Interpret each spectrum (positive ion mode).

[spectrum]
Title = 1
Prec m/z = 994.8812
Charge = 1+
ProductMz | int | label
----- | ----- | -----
589.5177 | 15 | 
601.5198 | 72 | 
603.5341 | 19 | 
671.5970 | 11 | 
673.6135 | 91 | 
675.6298 | 100 | 
685.6107 | 14 | 
909.7845 | 15 | C57H106NaO6+ loss of C5H11N
972.8957 | 46 | 
994.8792 | 66 | C62H117NNaO6+ (precursor)
Call: Composition C62H117NNaO6+; not identified further. This ion alone may not settle the call. (p = 0.92). Eluted at 11.1 min.

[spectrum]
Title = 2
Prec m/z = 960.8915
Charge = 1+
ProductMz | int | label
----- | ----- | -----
577.5153 | 83 | 
603.5319 | 22 | C39H71O4+
605.5471 | 46 | 
631.5643 | 14 | C41H75O4+
633.5791 | 32 | C41H77O4+
659.5933 | 47 | 
661.6082 | 100 | 
687.6237 | 83 | 
943.8657 | 14 | C61H115O6+ loss of NH3
960.8902 | 95 | C61H118NO6+ (precursor)
Call: Level 3: TG 58:2 | C61H114O6 | [M+NH4]+. Eluted at 11.2 min.

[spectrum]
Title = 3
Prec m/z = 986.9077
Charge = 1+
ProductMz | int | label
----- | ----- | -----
575.5009 | 32 | C37H67O4+
601.5170 | 10 | C39H69O4+
603.5308 | 82 | 
659.5950 | 11 | C43H79O4+
685.6096 | 44 | C45H81O4+
687.6240 | 98 | 
689.6400 | 50 | 
713.6409 | 36 | C47H85O4+
969.8813 | 29 | C63H117O6+ loss of NH3
986.9062 | 100 | C63H120NO6+ (precursor)
Call: triacylglycerol; TG 60:3; C63H116O6; [M+NH4]+. Eluted at 11.2 min.

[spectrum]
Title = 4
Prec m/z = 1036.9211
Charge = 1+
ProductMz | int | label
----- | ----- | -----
625.5164 | 4 | C41H69O4+
651.5327 | 4 | C43H71O4+
687.6265 | 3 | C45H83O4+
689.6425 | 5 | C45H85O4+
715.6572 | 12 | C47H87O4+
737.6415 | 4 | C49H85O4+
739.6570 | 2 | C49H87O4+
1001.9181 | 17 | C67H119NO4+•
1019.8976 | 9 | C67H119O6+ loss of NH3
1036.9237 | 100 | C67H122NO6+ (precursor)
Call: Composition C67H122NO6+; not identified further. Class: Glycerolipids. (p = 0.98). Eluted at 11.2 min.

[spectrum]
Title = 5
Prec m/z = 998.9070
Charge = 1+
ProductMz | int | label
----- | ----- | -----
599.5016 | 18 | C39H67O4+
603.5335 | 8 | C39H71O4+
685.6119 | 5 | C45H81O4+
687.6261 | 12 | C45H83O4+
689.6423 | 6 | C45H85O4+
699.6274 | 3 | C46H83O4+
701.6422 | 31 | C46H85O4+
713.6422 | 4 | C47H85O4+
981.8817 | 11 | C64H117O6+ loss of NH3
998.9072 | 100 | C64H120NO6+ (precursor)
Call: [M+NH4]+ of TG 61:4, C64H116O6 (rule-based lipid annotation). Eluted at 11.2 min.

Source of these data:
Organism: Rattus norvegicus
Study design: Rats received bilateral rotator cuff tears of the supraspinatus muscle. Muscle lipidomes were profiled at 0, 10, 30 and 60 days after surgery to follow changes over time.
Preparation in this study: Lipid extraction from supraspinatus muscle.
Material: supraspinatus muscle
Time: 60 days after surgery
Setting: right shoulder
Health: rotator cuff tear
Title: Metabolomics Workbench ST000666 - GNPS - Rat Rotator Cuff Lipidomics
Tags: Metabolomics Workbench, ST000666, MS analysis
